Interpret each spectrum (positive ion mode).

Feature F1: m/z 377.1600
(93.070,130) <C7H9+>
(119.086,144) <C9H11+>
(123.081,124) <C8H11O+>
(145.102,145)
(157.102,124) <C12H13+>
(159.116,175)
(171.117,129) <C13H15+>
(173.096,128) <C12H13O+>
(183.117,140) <C14H15+>
(197.133,130) <C15H17+>
(201.092,107) <C13H13O2+>
(211.112,144) <C15H15O+>
(225.129,150)
(229.123,128) <C15H17O2+>
(239.107,109) <C16H15O2+>
(239.143,133) <C17H19O+>
(243.139,122) <C16H19O2+>
(253.123,205) <C17H17O2+>
(257.118,116) <C16H17O3+>
(257.154,136) <C17H21O2+>
(267.138,186) <C18H19O2+>
(271.133,140) <C17H19O3+>
(275.128,109) <C16H19O4+>
(285.113,123) <C17H17O4+ loss of C3H8O3>
(285.148,258) <C18H21O3+ loss of C2H4O4>
(295.132,174) <C19H19O3+ loss of CH6O4>
(299.128,160) <C18H19O4+ loss of C2H6O3>
(313.143,386) <C19H21O4+ loss of CH2O2 + H2O>
(313.180,165)
(317.139,152) <C18H21O5+ loss of C2H4O2>
(331.154,360) <C19H23O5+ loss of CH2O2>
(341.138,233) <C20H21O5+ loss of 2 H2O>
(341.176,148)
(359.149,405) <C20H23O6+ loss of H2O>
(359.187,202)
(377.160,999) <C20H25O7+ (precursor)>
Assignment: Composition C20H25O7+; not identified further. RT 343 s.

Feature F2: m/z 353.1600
(83.049,286) <C5H7O+>
(109.065,287) <C7H9O+>
(119.086,313) <C9H11+>
(131.086,275) <C10H11+>
(145.102,387)
(151.075,308) <C9H11O2+>
(157.102,329) <C12H13+>
(159.117,272) <C12H15+>
(161.096,405) <C11H13O+>
(171.117,346) <C13H15+>
(173.096,371) <C12H13O+>
(173.133,306) <C13H17+>
(175.076,278) <C11H11O2+>
(187.112,451) <C13H15O+>
(191.107,285) <C12H15O2+>
(201.091,344) <C13H13O2+>
(201.128,354) <C14H17O+>
(215.107,325) <C14H15O2+>
(215.143,278) <C15H19O+>
(229.122,495) <C15H17O2+>
(233.081,314) <C13H13O4+>
(233.116,278)
(243.102,301) <C15H15O3+>
(243.138,553) <C16H19O2+>
(247.133,494) <C15H19O3+>
(257.117,415) <C16H17O3+ loss of C2H8O4>
(261.149,462) <C16H21O3+ loss of C2H4O4>
(271.133,556) <C17H19O3+ loss of CH6O4>
(275.128,534) <C16H19O4+ loss of C2H6O3>
(289.144,954) <C17H21O4+ loss of CH2O2 + H2O>
(293.139,414) <C16H21O5+ loss of C2H4O2>
(299.128,280) <C18H19O4+ loss of 3 H2O>
(307.154,611) <C17H23O5+ loss of CH2O2>
(317.139,831) <C18H21O5+ loss of 2 H2O>
(335.149,999) <C18H23O6+ loss of H2O>
(353.159,897) <C18H25O7+ (precursor)>
Assignment: Ion C18H25O7+, likely [M+H]+ of C18H24O7; structure open. RT 343 s.

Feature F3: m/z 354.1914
(80.050,199) <C5H6N+>
(88.039,357) <C3H6NO2+>
(94.065,40) <C6H8N+>
(95.086,281) <C7H11+>
(102.055,66) <C4H8NO2+>
(119.086,85) <C9H11+>
(133.101,50) <C10H13+>
(140.071,103) <C7H10NO2+>
(145.101,48)
(146.096,48) <C10H12N+>
(155.107,96) <C9H15O2+>
(157.101,74) <C12H13+>
(161.096,76) <C11H13O+>
(166.086,127) <C9H12NO2+>
(173.096,51) <C12H13O+>
(174.092,38) <C11H12NO+>
(174.128,56) <C12H16N+>
(175.112,139) <C12H15O+>
(177.091,47) <C11H13O2+>
(179.107,43) <C11H15O2+>
(191.107,39) <C12H15O2+>
(202.123,241) <C13H16NO+>
(203.107,149) <C13H15O2+>
(205.123,98) <C13H17O2+>
(206.117,47) <C12H16NO2+>
(207.138,70) <C13H19O2+>
(217.123,46) <C14H17O2+>
(226.108,39) <C11H16NO4+>
(230.118,106)
(234.149,176) <C14H20NO2+>
(235.133,41) <C14H19O3+>
(245.117,38) <C15H17O3+>
(262.144,227) <C15H20NO3+ loss of C3H8O3>
(294.170,816) <C16H24NO4+ loss of C2H4O2>
(322.165,79) <C17H24NO5+ loss of CH4O>
(354.192,999) <C18H28NO6+ (precursor)>
Assignment: Ion C18H28NO6+, likely [M+H]+ of C18H27NO6; structure open. RT 343 s.
Candidates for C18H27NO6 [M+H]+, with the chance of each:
  COC(=O)CC1C(C(C)=CC=CC(C)C(=O)OC)CNC1C(=O)OC (in silico): 14%
  none of these: 86%

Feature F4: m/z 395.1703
(109.065,342) <C7H9O+>
(119.086,298) <C9H11+>
(157.101,318) <C12H13+>
(159.080,251) <C11H11O+>
(161.096,306) <C11H13O+>
(171.117,276) <C13H15+>
(173.097,260) <C12H13O+>
(189.091,279) <C12H13O2+>
(197.133,310) <C15H17+>
(211.112,347) <C15H15O+>
(213.129,279)
(215.107,299) <C14H15O2+>
(225.128,398) <C16H17O+>
(229.123,381) <C15H17O2+>
(231.100,274)
(243.101,252) <C15H15O3+>
(243.139,314) <C16H19O2+>
(253.123,296) <C17H17O2+>
(257.116,289)
(257.154,329) <C17H21O2+>
(267.138,326) <C18H19O2+>
(271.133,470) <C17H19O3+>
(285.149,569) <C18H21O3+>
(289.143,333) <C17H21O4+>
(299.127,391) <C18H19O4+ loss of C2H8O4>
(303.122,253) <C17H19O5+ loss of C3H8O3>
(303.159,387) <C18H23O4+ loss of C2H4O4>
(313.143,633) <C19H21O4+ loss of CH6O4>
(317.138,505) <C18H21O5+ loss of C2H6O3>
(331.154,861) <C19H23O5+ loss of CH2O2 + H2O>
(335.149,267) <C18H23O6+ loss of C2H4O2>
(341.139,414) <C20H21O5+ loss of 3 H2O>
(349.165,458) <C19H25O6+ loss of CH2O2>
(359.149,617) <C20H23O6+ loss of 2 H2O>
(377.161,858) <C20H25O7+ loss of H2O>
(395.170,999) <C20H27O8+ (precursor)>
Assignment: Ion C20H27O8+, likely [M+H]+ of C20H26O8; structure open. Class: Prenol lipids. RT 343 s.

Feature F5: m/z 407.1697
(109.065,131) <C7H9O+>
(119.086,155) <C9H11+>
(131.085,110) <C10H11+>
(133.102,112) <C10H13+>
(135.081,131) <C9H11O+>
(143.086,123) <C11H11+>
(145.102,112)
(157.102,111) <C12H13+>
(161.097,118) <C11H13O+>
(169.102,134) <C13H13+>
(173.097,107) <C12H13O+>
(183.117,108) <C14H15+>
(189.091,137) <C12H13O2+>
(199.112,125) <C14H15O+>
(215.107,111) <C14H15O2+>
(225.128,113) <C16H17O+>
(227.107,129) <C15H15O2+>
(241.123,198) <C16H17O2+>
(255.139,161)
(269.118,132) <C17H17O3+>
(269.153,161) <C18H21O2+>
(283.132,179) <C18H19O3+>
(297.149,184) <C19H21O3+>
(301.144,154) <C18H21O4+>
(311.128,135) <C19H19O4+ loss of C2H8O4>
(315.159,170) <C19H23O4+ loss of C2H4O4>
(325.144,205) <C20H21O4+ loss of CH6O4>
(329.139,208) <C19H21O5+ loss of C2H6O3>
(343.155,284) <C20H23O5+ loss of CH2O2 + H2O>
(347.151,112)
(361.166,143) <C20H25O6+ loss of CH2O2>
(371.149,259) <C21H23O6+ loss of 2 H2O>
(371.188,137)
(389.160,360) <C21H25O7+ loss of H2O>
(389.201,108)
(407.169,999) <C21H27O8+ (precursor)>
Assignment: Ion C21H27O8+, likely [M+H]+ of C21H26O8; structure open. RT 344 s.

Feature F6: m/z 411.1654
(81.070,999) <C6H9+>
(93.070,490) <C7H9+>
(95.086,388) <C7H11+>
(99.080,355) <C6H11O+>
(107.086,449) <C8H11+>
(109.065,571) <C7H9O+>
(109.101,342) <C8H13+>
(119.086,245) <C9H11+>
(121.101,309) <C9H13+>
(133.101,254) <C10H13+>
(141.091,828) <C8H13O2+>
(149.133,316) <C11H17+>
(157.101,285) <C12H13+>
(157.170,362)
(171.117,229) <C13H15+>
(177.091,230) <C11H13O2+>
(199.112,253) <C14H15O+>
(203.107,225) <C13H15O2+>
(217.122,262) <C14H17O2+>
(227.108,332) <C15H15O2+>
(241.123,265) <C16H17O2+>
(245.118,293) <C15H17O3+>
(287.128,306) <C17H19O4+>
(301.143,407) <C18H21O4+>
(315.122,330) <C18H19O5+ loss of C2H8O4>
(319.155,232) <C18H23O5+ loss of C2H4O4>
(329.138,347) <C19H21O5+ loss of CH6O4>
(329.174,230)
(333.133,295) <C18H21O6+ loss of C2H6O3>
(347.150,539) <C19H23O6+ loss of CH2O2 + H2O>
(365.160,249) <C19H25O7+ loss of CH2O2>
(375.141,355)
(375.182,232)
(379.140,234) <C19H23O8+ loss of CH4O>
(393.153,316)
(411.162,468) <C20H27O9+ (precursor)>
Assignment: Ion C20H27O9+, likely [M+H]+ of C20H26O9; structure open. RT 345 s.
Candidates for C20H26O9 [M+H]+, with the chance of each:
  CC1C(O)OC2CC34C5CC(C(C)(C)C)C36C(OC(=O)C6O)OC4(C(=O)O5)C21O: 13%
  CC1COC2CC34C5OC(=O)C3(OC3OC(=O)C(O)C34C(C(C)(C)C)C5O)C12O: 7%
  CC1COC2C(O)C34C5OC(=O)C3(OC3OC(=O)CC34C(C(C)(C)C)C5O)C12O: 6%
  COC(=O)C(C)C1OC(=O)C=C2C1C(O)C1OC(=O)C3(C)CC(O)C(O)C2(C)C13 (in silico): 5%
  CC1COC2C(O)C34C5CC(C(C)(C)C)C36C(OC(=O)C6O)OC4(C(=O)O5)C12O: 4%
  none of these: 65%

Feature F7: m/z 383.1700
(123.081,319) <C8H11O+>
(145.102,345)
(147.081,311) <C10H11O+>
(149.097,333) <C10H13O+>
(159.117,321) <C12H15+>
(161.097,342) <C11H13O+>
(171.117,371) <C13H15+>
(173.097,397) <C12H13O+>
(189.091,534) <C12H13O2+>
(191.106,485) <C12H15O2+>
(199.112,361) <C14H15O+>
(213.092,325)
(213.128,521) <C15H17O+>
(215.106,378) <C14H15O2+>
(217.123,316) <C14H17O2+>
(219.102,347) <C13H15O3+>
(231.102,350) <C14H15O3+>
(231.139,352) <C15H19O2+>
(241.123,427) <C16H17O2+>
(245.117,489) <C15H17O3+>
(255.139,415) <C17H19O2+>
(259.098,310)
(259.133,684) <C16H19O3+>
(269.117,342) <C17H17O3+>
(273.112,353) <C16H17O4+>
(273.149,548) <C17H21O3+>
(287.128,596) <C17H19O4+ loss of C2H8O4>
(291.158,420) <C17H23O4+ loss of C2H4O4>
(301.144,788) <C18H21O4+ loss of CH6O4>
(305.138,494) <C17H21O5+ loss of C2H6O3>
(319.155,999) <C18H23O5+ loss of CH2O2 + H2O>
(329.139,362) <C19H21O5+ loss of 3 H2O>
(337.164,345) <C18H25O6+ loss of CH2O2>
(347.150,631) <C19H23O6+ loss of 2 H2O>
(365.158,697) <C19H25O7+ loss of H2O>
(383.172,486) <C19H27O8+ (precursor)>
Assignment: Ion C19H27O8+, likely [M+H]+ of C19H26O8; structure open. RT 345 s.

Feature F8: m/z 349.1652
(121.065,156) <C8H9O+>
(123.081,167) <C8H11O+>
(145.101,171)
(157.102,268) <C12H13+>
(159.117,258) <C12H15+>
(169.101,158) <C13H13+>
(171.117,205) <C13H15+>
(173.096,160) <C12H13O+>
(177.091,151) <C11H13O2+>
(183.117,162) <C14H15+>
(187.112,172) <C13H15O+>
(197.133,176) <C15H17+>
(199.112,150) <C14H15O+>
(201.092,171) <C13H13O2+>
(201.128,162) <C14H17O+>
(211.113,173)
(215.107,200) <C14H15O2+>
(225.128,218) <C16H17O+>
(229.123,269) <C15H17O2+>
(239.144,161) <C17H19O+>
(243.102,203) <C15H15O3+>
(243.138,318) <C16H19O2+>
(257.117,223) <C16H17O3+ loss of C3H8O3>
(257.154,326) <C17H21O2+ loss of C2H4O4>
(267.138,232) <C18H19O2+ loss of CH6O4>
(271.134,187) <C17H19O3+ loss of C2H6O3>
(285.113,192) <C17H17O4+ loss of C2H8O2>
(285.149,571) <C18H21O3+ loss of CH2O2 + H2O>
(289.144,223) <C17H21O4+ loss of C2H4O2>
(303.124,189) <C17H19O5+ loss of C2H6O>
(303.159,454) <C18H23O4+ loss of CH2O2>
(313.144,294) <C19H21O4+ loss of 2 H2O>
(331.118,266)
(331.154,640) <C19H23O5+ loss of H2O>
(331.192,167)
(349.165,999) <C19H25O6+ (precursor)>
Assignment: Composition C19H25O6+; not identified further. RT 346 s.

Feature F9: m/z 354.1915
(80.050,164) <C5H6N+>
(88.039,374) <C3H6NO2+>
(95.086,286) <C7H11+>
(102.055,54) <C4H8NO2+>
(119.086,93) <C9H11+>
(138.091,248) <C8H12NO+>
(140.071,114) <C7H10NO2+>
(145.102,66)
(155.107,71) <C9H15O2+>
(157.101,86) <C12H13+>
(161.096,97) <C11H13O+>
(166.086,123) <C9H12NO2+>
(173.096,70) <C12H13O+>
(174.128,108) <C12H16N+>
(175.112,133) <C12H15O+>
(185.096,58) <C13H13O+>
(201.091,64)
(202.123,395) <C13H16NO+>
(203.107,166) <C13H15O2+>
(205.123,83) <C13H17O2+>
(206.117,96) <C12H16NO2+>
(207.139,78)
(230.118,157)
(234.149,195) <C14H20NO2+>
(248.129,63)
(258.113,52) <C15H16NO3+ loss of C3H12O3>
(262.144,410) <C15H20NO3+ loss of C3H8O3>
(273.148,55) <C17H21O3+ loss of CH7NO3>
(276.124,62) <C15H18NO4+ loss of C3H10O2>
(290.140,52) <C16H20NO4+ loss of C2H8O2>
(294.170,793) <C16H24NO4+ loss of C2H4O2>
(304.120,71)
(319.155,84) <C18H23O5+ loss of H2O + NH3>
(322.164,132) <C17H24NO5+ loss of CH4O>
(337.165,92) <C18H25O6+ loss of NH3>
(354.193,999) <C18H28NO6+ (precursor)>
Assignment: Composition C18H28NO6+; not identified further. RT 349 s.

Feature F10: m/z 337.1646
(107.086,207) <C8H11+>
(119.086,229) <C9H11+>
(133.101,187) <C10H13+>
(145.101,273)
(147.081,190) <C10H11O+>
(157.101,354) <C12H13+>
(159.081,228) <C11H11O+>
(159.117,230) <C12H15+>
(161.096,258) <C11H13O+>
(171.117,222) <C13H15+>
(173.096,258) <C12H13O+>
(175.112,207) <C12H15O+>
(185.133,213) <C14H17+>
(189.091,209) <C12H13O2+>
(189.127,193) <C13H17O+>
(199.112,259) <C14H15O+>
(199.149,184) <C15H19+>
(203.107,272) <C13H15O2+>
(213.128,285) <C15H17O+>
(217.123,188) <C14H17O2+>
(227.143,252) <C16H19O+>
(231.102,308) <C14H15O3+>
(231.138,321) <C15H19O2+>
(245.117,285) <C15H17O3+ loss of C3H8O3>
(245.154,318) <C16H21O2+ loss of C2H4O4>
(255.138,299) <C17H19O2+ loss of CH6O4>
(259.133,344) <C16H19O3+ loss of C2H6O3>
(273.113,271) <C16H17O4+ loss of C2H8O2>
(273.149,727) <C17H21O3+ loss of CH2O2 + H2O>
(277.143,198) <C16H21O4+ loss of C2H4O2>
(291.123,277) <C16H19O5+ loss of C2H6O>
(291.159,524) <C17H23O4+ loss of CH2O2>
(301.143,448) <C18H21O4+ loss of 2 H2O>
(319.117,212)
(319.155,813) <C18H23O5+ loss of H2O>
(337.164,999) <C18H25O6+ (precursor)>
Assignment: Composition C18H25O6+; not identified further. RT 349 s.

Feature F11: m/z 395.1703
(95.049,235) <C6H7O+>
(95.086,272) <C7H11+>
(123.081,245) <C8H11O+>
(157.101,276) <C12H13+>
(161.096,229) <C11H13O+>
(171.117,271) <C13H15+>
(173.097,307) <C12H13O+>
(199.111,260) <C14H15O+>
(201.091,237) <C13H13O2+>
(203.107,228) <C13H15O2+>
(211.113,285) <C15H15O+>
(215.107,323) <C14H15O2+>
(225.128,309) <C16H17O+>
(229.122,276) <C15H17O2+>
(239.107,229)
(243.102,281) <C15H15O3+>
(243.139,318) <C16H19O2+>
(253.122,246) <C17H17O2+>
(257.118,412) <C16H17O3+>
(271.133,461) <C17H19O3+>
(285.112,298) <C17H17O4+>
(285.148,468) <C18H21O3+>
(289.144,257) <C17H21O4+>
(299.128,316) <C18H19O4+ loss of C2H8O4>
(303.122,243) <C17H19O5+ loss of C3H8O3>
(303.159,293) <C18H23O4+ loss of C2H4O4>
(313.143,498) <C19H21O4+ loss of CH6O4>
(317.138,338) <C18H21O5+ loss of C2H6O3>
(331.154,728) <C19H23O5+ loss of CH2O2 + H2O>
(335.149,296) <C18H23O6+ loss of C2H4O2>
(341.139,225) <C20H21O5+ loss of 3 H2O>
(349.166,441) <C19H25O6+ loss of CH2O2>
(359.149,431) <C20H23O6+ loss of 2 H2O>
(363.148,240)
(377.160,621) <C20H25O7+ loss of H2O>
(395.170,999) <C20H27O8+ (precursor)>
Assignment: Ion C20H27O8+, likely [M+H]+ of C20H26O8; structure open. RT 349 s.

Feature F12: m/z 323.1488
(93.070,184) <C7H9+>
(105.070,196) <C8H9+>
(107.086,194) <C8H11+>
(109.065,216) <C7H9O+>
(119.086,207) <C9H11+>
(121.101,208) <C9H13+>
(123.080,201) <C8H11O+>
(143.086,206) <C11H11+>
(145.102,272)
(157.101,275) <C12H13+>
(159.117,290) <C12H15+>
(161.097,313) <C11H13O+>
(171.117,359) <C13H15+>
(173.096,244) <C12H13O+>
(175.112,233) <C12H15O+>
(177.092,208) <C11H13O2+>
(187.112,189) <C13H15O+>
(189.091,276) <C12H13O2+>
(189.127,245) <C13H17O+>
(199.112,342) <C14H15O+>
(203.106,339) <C13H15O2+>
(213.128,201) <C15H17O+>
(215.143,199) <C15H19O+>
(217.122,497) <C14H17O2+>
(231.138,426) <C15H19O2+ loss of C2H4O4>
(241.124,246)
(245.117,325) <C15H17O3+ loss of C2H6O3>
(259.133,494) <C16H19O3+ loss of CH2O2 + H2O>
(259.167,205)
(263.128,245) <C15H19O4+ loss of C2H4O2>
(277.143,521) <C16H21O4+ loss of CH2O2>
(287.127,282) <C17H19O4+ loss of 2 H2O>
(287.164,210)
(305.139,642) <C17H21O5+ loss of H2O>
(305.174,268)
(323.148,999) <C17H23O6+ (precursor)>
Assignment: Ion C17H23O6+, likely [M+H]+ of C17H22O6; structure open. RT 350 s.

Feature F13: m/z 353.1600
(109.065,268) <C7H9O+>
(119.086,290) <C9H11+>
(123.081,303) <C8H11O+>
(133.101,285) <C10H13+>
(145.101,286)
(151.076,426) <C9H11O2+>
(157.102,381) <C12H13+>
(163.076,257) <C10H11O2+>
(171.117,268) <C13H15+>
(173.096,427) <C12H13O+>
(177.091,254) <C11H13O2+>
(183.116,258) <C14H15+>
(187.112,403) <C13H15O+>
(189.091,286) <C12H13O2+>
(191.107,322) <C12H15O2+>
(201.128,316) <C14H17O+>
(203.107,262) <C13H15O2+>
(205.086,274) <C12H13O3+>
(207.138,377) <C13H19O2+>
(215.107,330) <C14H15O2+>
(215.143,280) <C15H19O+>
(229.123,452) <C15H17O2+>
(243.138,455) <C16H19O2+>
(245.154,280) <C16H21O2+>
(247.133,374) <C15H19O3+>
(249.111,276) <C14H17O4+>
(257.118,375) <C16H17O3+ loss of C2H8O4>
(261.110,253)
(261.148,388) <C16H21O3+ loss of C2H4O4>
(271.133,550) <C17H19O3+ loss of CH6O4>
(275.128,425) <C16H19O4+ loss of C2H6O3>
(289.143,739) <C17H21O4+ loss of CH2O2 + H2O>
(307.153,610) <C17H23O5+ loss of CH2O2>
(317.138,575) <C18H21O5+ loss of 2 H2O>
(335.149,808) <C18H23O6+ loss of H2O>
(353.160,999) <C18H25O7+ (precursor)>
Assignment: Ion C18H25O7+, likely [M+H]+ of C18H24O7; structure open. RT 350 s.

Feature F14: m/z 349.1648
(119.086,196) <C9H11+>
(135.081,156) <C9H11O+>
(145.102,169)
(157.101,184) <C12H13+>
(159.118,187) <C12H15+>
(169.101,160) <C13H13+>
(171.117,255) <C13H15+>
(173.096,178) <C12H13O+>
(183.117,184) <C14H15+>
(185.133,177) <C14H17+>
(187.112,172) <C13H15O+>
(197.133,218) <C15H17+>
(199.112,180) <C14H15O+>
(213.128,155) <C15H17O+>
(215.107,232) <C14H15O2+>
(225.128,179) <C16H17O+>
(229.123,282) <C15H17O2+>
(239.143,205) <C17H19O+>
(243.138,244) <C16H19O2+>
(253.123,163) <C17H17O2+ loss of C2H8O4>
(257.118,156) <C16H17O3+ loss of C3H8O3>
(257.153,387) <C17H21O2+ loss of C2H4O4>
(261.111,163) <C15H17O4+ loss of C4H8O2>
(267.138,267) <C18H19O2+ loss of CH6O4>
(271.134,310) <C17H19O3+ loss of C2H6O3>
(285.149,518) <C18H21O3+ loss of CH2O2 + H2O>
(289.106,362)
(289.144,180) <C17H21O4+ loss of C2H4O2>
(303.122,214) <C17H19O5+ loss of C2H6O>
(303.159,506) <C18H23O4+ loss of CH2O2>
(313.143,387) <C19H21O4+ loss of 2 H2O>
(321.132,180)
(331.117,238)
(331.154,588) <C19H23O5+ loss of H2O>
(331.191,244)
(349.165,999) <C19H25O6+ (precursor)>
Assignment: Composition C19H25O6+; not identified further. RT 351 s.

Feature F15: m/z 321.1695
(107.086,200) <C8H11+>
(119.086,213) <C9H11+>
(145.101,273)
(157.101,247) <C12H13+>
(159.081,220) <C11H11O+>
(159.117,291) <C12H15+>
(161.096,264) <C11H13O+>
(164.071,420)
(171.117,291) <C13H15+>
(173.096,300) <C12H13O+>
(173.133,248) <C13H17+>
(175.112,233) <C12H15O+>
(187.112,314) <C13H15O+>
(189.091,193) <C12H13O2+>
(201.091,229) <C13H13O2+>
(201.128,329) <C14H17O+>
(203.107,236) <C13H15O2+>
(215.107,408) <C14H15O2+>
(215.143,319) <C15H19O+>
(229.123,446) <C15H17O2+ loss of C3H8O3>
(229.158,258) <C16H21O+ loss of C2H4O4>
(233.118,209) <C14H17O3+ loss of C4H8O2>
(239.143,195) <C17H19O+ loss of CH6O4>
(243.101,240) <C15H15O3+ loss of C3H10O2>
(243.138,279) <C16H19O2+ loss of C2H6O3>
(257.119,375)
(257.153,506) <C17H21O2+ loss of CH2O2 + H2O>
(261.111,268)
(261.148,216) <C16H21O3+ loss of C2H4O2>
(275.128,412) <C16H19O4+ loss of C2H6O>
(275.162,388)
(285.112,227)
(285.148,369) <C18H21O3+ loss of 2 H2O>
(303.123,386)
(303.159,677) <C18H23O4+ loss of H2O>
(321.170,999) <C18H25O5+ (precursor)>
Assignment: Ion C18H25O5+, likely [M+H]+ of C18H24O5; structure open. RT 352 s.

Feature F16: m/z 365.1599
(105.070,200) <C8H9+>
(107.086,199) <C8H11+>
(119.086,260) <C9H11+>
(133.102,195) <C10H13+>
(145.101,228)
(157.102,300) <C12H13+>
(159.117,218) <C12H15+>
(171.118,248) <C13H15+>
(173.096,210) <C12H13O+>
(185.133,185) <C14H17+>
(187.112,220) <C13H15O+>
(199.112,267) <C14H15O+>
(203.107,224) <C13H15O2+>
(213.128,280) <C15H17O+>
(215.106,227) <C14H15O2+>
(217.123,220) <C14H17O2+>
(227.107,221) <C15H15O2+>
(227.143,211) <C16H19O+>
(241.123,383) <C16H17O2+>
(245.118,220) <C15H17O3+>
(255.138,355) <C17H19O2+>
(259.132,327) <C16H19O3+>
(269.119,184)
(273.149,373) <C17H21O3+ loss of C2H4O4>
(283.133,341) <C18H19O3+ loss of CH6O4>
(283.168,196)
(287.128,318) <C17H19O4+ loss of C2H6O3>
(301.144,577) <C18H21O4+ loss of CH2O2 + H2O>
(301.179,198)
(305.138,200) <C17H21O5+ loss of C2H4O2>
(319.154,474) <C18H23O5+ loss of CH2O2>
(329.138,366) <C19H21O5+ loss of 2 H2O>
(329.175,303)
(347.150,600) <C19H23O6+ loss of H2O>
(347.186,370)
(365.161,999) <C19H25O7+ (precursor)>
Assignment: Composition C19H25O7+; not identified further. RT 352 s.

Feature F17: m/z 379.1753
(105.070,341) <C8H9+>
(119.086,344) <C9H11+>
(157.101,365) <C12H13+>
(171.117,431) <C13H15+>
(173.097,352) <C12H13O+>
(187.112,368) <C13H15O+>
(199.113,344) <C14H15O+>
(213.129,378)
(215.107,410) <C14H15O2+>
(217.122,375) <C14H17O2+>
(227.108,399) <C15H15O2+>
(227.142,342) <C16H19O+>
(229.122,330) <C15H17O2+>
(241.119,321)
(255.138,471) <C17H19O2+>
(259.104,366)
(259.133,341) <C16H19O3+>
(269.117,321) <C17H17O3+>
(269.153,556) <C18H21O2+>
(273.149,409) <C17H21O3+>
(283.133,430) <C18H19O3+ loss of C2H8O4>
(287.128,342) <C17H19O4+ loss of C3H8O3>
(287.160,386)
(291.134,892)
(297.148,505) <C19H21O3+ loss of CH6O4>
(301.108,320) <C17H17O5+ loss of C3H10O2>
(301.143,518) <C18H21O4+ loss of C2H6O3>
(315.123,345) <C18H19O5+ loss of C2H8O2>
(315.159,999) <C19H23O4+ loss of CH2O2 + H2O>
(319.157,320)
(333.170,542) <C19H25O5+ loss of CH2O2>
(343.155,887) <C20H23O5+ loss of 2 H2O>
(351.153,387)
(361.127,522)
(361.166,992) <C20H25O6+ loss of H2O>
(379.179,875) <C20H27O7+ (precursor)>
Assignment: Ion C20H27O7+, likely [M+H]+ of C20H26O7; structure open. RT 353 s.

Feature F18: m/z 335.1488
(105.070,140) <C8H9+>
(109.065,135) <C7H9O+>
(119.085,145) <C9H11+>
(133.101,128) <C10H13+>
(135.081,126) <C9H11O+>
(145.101,188)
(157.101,206) <C12H13+>
(159.117,197) <C12H15+>
(161.096,144) <C11H13O+>
(171.117,184) <C13H15+>
(173.096,266) <C12H13O+>
(173.133,137) <C13H17+>
(183.117,172) <C14H15+>
(185.096,135) <C13H13O+>
(185.133,193) <C14H17+>
(187.112,158) <C13H15O+>
(191.107,123) <C12H15O2+>
(197.132,180) <C15H17+>
(201.128,165) <C14H17O+>
(203.107,126) <C13H15O2+>
(211.112,139) <C15H15O+>
(215.106,216) <C14H15O2+>
(225.128,128) <C16H17O+>
(229.123,309) <C15H17O2+>
(243.138,337) <C16H19O2+ loss of C2H4O4>
(257.119,131)
(271.133,422) <C17H19O3+ loss of CH2O2 + H2O>
(271.169,198)
(285.120,127)
(289.143,378) <C17H21O4+ loss of CH2O2>
(289.179,161)
(299.128,216) <C18H19O4+ loss of 2 H2O>
(299.164,246)
(317.139,482) <C18H21O5+ loss of H2O>
(317.175,294)
(335.148,999) <C18H23O6+ (precursor)>
Assignment: Composition C18H23O6+; not identified further. RT 353 s.

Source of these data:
Source given for the study: environmental samples
Mass spectrometer: Q Exactive
Method: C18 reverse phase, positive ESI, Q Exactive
Latitude and longitude as deposited: 34.85 N, 121.55 W
Extract: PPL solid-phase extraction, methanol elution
Material: seawater dissolved organic matter
Study: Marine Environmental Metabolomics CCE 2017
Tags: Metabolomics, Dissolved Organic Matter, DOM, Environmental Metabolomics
